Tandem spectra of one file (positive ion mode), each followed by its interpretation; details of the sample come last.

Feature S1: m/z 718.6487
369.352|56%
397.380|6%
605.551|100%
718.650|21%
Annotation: Composition C49H84NO2+; not identified further. Class: Steroids and steroid derivatives. (p = 0.94). Eluted at 10.8 min.
Peak formulas, by exact mass: 369.352 C27H45+; 397.380 C29H49+; 605.551 C42H71NO+•; 718.650 precursor

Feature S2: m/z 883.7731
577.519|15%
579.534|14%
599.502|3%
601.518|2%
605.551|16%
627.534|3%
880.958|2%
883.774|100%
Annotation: Tentative composition C55H104NaO6+. Eluted at 10.8 min.
Peak formulas, by exact mass: 599.502 C37H68NaO4+; 627.534 C39H72NaO4+; 883.774 precursor

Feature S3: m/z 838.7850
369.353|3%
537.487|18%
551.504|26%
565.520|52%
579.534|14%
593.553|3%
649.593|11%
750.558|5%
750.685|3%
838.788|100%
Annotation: triacylglycerol; TG 49:0; C52H100O6; [M+NH4]+. Eluted at 10.6 min.
Peak formulas, by exact mass: 369.353 C27H45+; 537.487 C34H65O4+; 551.504 C35H67O4+; 565.520 C36H69O4+; 579.534 C37H71O4+; 593.553 C38H73O4+; 838.788 precursor

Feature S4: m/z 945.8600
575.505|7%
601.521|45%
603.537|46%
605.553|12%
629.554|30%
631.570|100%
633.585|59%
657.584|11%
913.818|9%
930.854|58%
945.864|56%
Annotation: Composition C59H113N2O6+; not identified further. Another ion of the same compound would help confirm this. (p = 0.98). Eluted at 10.8 min.
Peak formulas, by exact mass: 575.505 C37H67O4+; 601.521 C39H69O4+; 603.537 C39H71O4+; 605.553 C39H73O4+; 657.584 C43H77O4+; 945.864 precursor

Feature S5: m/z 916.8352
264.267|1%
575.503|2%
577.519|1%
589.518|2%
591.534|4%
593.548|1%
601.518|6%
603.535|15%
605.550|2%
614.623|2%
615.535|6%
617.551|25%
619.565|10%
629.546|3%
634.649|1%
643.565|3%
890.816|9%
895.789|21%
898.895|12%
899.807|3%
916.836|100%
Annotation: Composition C58H110NO6+; not identified further. Class: Glycerolipids. (p = 1.00). Eluted at 10.7 min.
Peak formulas, by exact mass: 264.267 C18H34N+; 575.503 C37H67O4+; 577.519 C37H69O4+; 589.518 C38H69O4+; 591.534 C38H71O4+; 593.548 C38H73O4+; 601.518 C39H69O4+; 603.535 C39H71O4+; 605.550 C39H73O4+; 614.623 C42H80NO+; 615.535 C40H71O4+; 617.551 C40H73O4+; 619.565 C40H75O4+; 629.546 C41H73O4+; 634.649 C42H84NO2+; 643.565 C42H75O4+; 890.816 C56H108NO6+ loss of C2H2; 899.807 C58H107O6+ loss of NH3; 916.836 precursor

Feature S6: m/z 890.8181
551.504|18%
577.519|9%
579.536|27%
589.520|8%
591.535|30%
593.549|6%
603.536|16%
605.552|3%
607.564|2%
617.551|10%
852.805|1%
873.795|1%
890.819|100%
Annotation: [M+NH4]+ of TG 53:2, C56H104O6 (rule-based lipid annotation). Eluted at 10.7 min.
Peak formulas, by exact mass: 551.504 C35H67O4+; 577.519 C37H69O4+; 579.536 C37H71O4+; 589.520 C38H69O4+; 591.535 C38H71O4+; 593.549 C38H73O4+; 603.536 C39H71O4+; 605.552 C39H73O4+; 607.564 C39H75O4+; 617.551 C40H73O4+; 852.805 C53H106NO6+ loss of C3H2; 873.795 C56H105O6+ loss of NH3; 890.819 precursor

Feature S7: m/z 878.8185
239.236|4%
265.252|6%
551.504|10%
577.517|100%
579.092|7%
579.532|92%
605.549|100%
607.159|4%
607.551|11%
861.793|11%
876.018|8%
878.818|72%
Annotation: triacylglycerol; TG 52:1; C55H104O6; [M+NH4]+. Only the total of carbons and double bonds is known. Eluted at 10.8 min.
Peak formulas, by exact mass: 239.236 C16H31O+; 265.252 C18H33O+; 551.504 C35H67O4+; 577.517 C37H69O4+; 579.532 C37H71O4+; 605.549 C39H73O4+; 861.793 C55H105O6+ loss of NH3; 878.818 precursor

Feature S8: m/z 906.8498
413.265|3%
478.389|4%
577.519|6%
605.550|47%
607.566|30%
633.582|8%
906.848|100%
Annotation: [M+NH4]+ of TG 54:1, C57H108O6 (rule-based lipid annotation). Eluted at 11.0 min.
Peak formulas, by exact mass: 478.389 C29H52NO4+; 577.519 C37H69O4+; 605.550 C39H73O4+; 607.566 C39H75O4+; 633.582 C41H77O4+; 906.848 precursor

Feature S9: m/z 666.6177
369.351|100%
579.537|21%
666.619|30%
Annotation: Composition C45H80NO2+; not identified further. Class: Steroids and steroid derivatives. (p = 1.00). Eluted at 10.8 min.
Peak formulas, by exact mass: 369.351 C27H45+; 579.537 C40H69NO+•; 666.619 precursor

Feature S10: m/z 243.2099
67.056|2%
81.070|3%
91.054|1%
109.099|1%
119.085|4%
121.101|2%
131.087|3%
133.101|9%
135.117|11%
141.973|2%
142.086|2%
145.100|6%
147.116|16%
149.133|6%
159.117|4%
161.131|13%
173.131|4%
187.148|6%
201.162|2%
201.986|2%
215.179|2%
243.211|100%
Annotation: Composition C18H27+; not identified further. (p = 1.00). Eluted at 10.9 min.
Peak formulas, by exact mass: 81.070 C6H9+; 91.054 C7H7+; 119.085 C9H11+; 121.101 C9H13+; 133.101 C10H13+; 135.117 C10H15+; 145.100 C11H13+ loss of C7H14; 147.116 C11H15+ loss of C7H12; 159.117 C12H15+ loss of C6H12; 161.131 C12H17+ loss of C6H10; 173.131 C13H17+ loss of C5H10; 187.148 C14H19+ loss of C4H8; 215.179 C16H23+ loss of C2H4; 243.211 precursor

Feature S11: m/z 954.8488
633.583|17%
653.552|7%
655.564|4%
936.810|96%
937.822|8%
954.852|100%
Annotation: C61H112NO6+; most likely C61H108O6 as [M+NH4]+. No structure assigned. Class: Glycerolipids. (p = 1.00). Eluted at 10.8 min.
Peak formulas, by exact mass: 633.583 C41H77O4+; 653.552 C43H73O4+; 655.564 C43H75O4+; 936.810 C61H108O6+•; 937.822 C61H109O6+ loss of NH3; 954.852 precursor

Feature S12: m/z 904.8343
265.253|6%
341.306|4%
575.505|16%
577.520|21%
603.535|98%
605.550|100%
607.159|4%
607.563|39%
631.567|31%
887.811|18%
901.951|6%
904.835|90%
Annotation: Lipid: TG 54:2 (C57H106O6, [M+NH4]+). Eluted at 10.8 min.
Peak formulas, by exact mass: 265.253 C18H33O+; 341.306 C21H41O3+; 575.505 C37H67O4+; 577.520 C37H69O4+; 603.535 C39H71O4+; 605.550 C39H73O4+; 607.563 C39H75O4+; 631.567 C41H75O4+; 904.835 precursor

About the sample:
Run type: pooled QC
Method: QTOF positive mode
Data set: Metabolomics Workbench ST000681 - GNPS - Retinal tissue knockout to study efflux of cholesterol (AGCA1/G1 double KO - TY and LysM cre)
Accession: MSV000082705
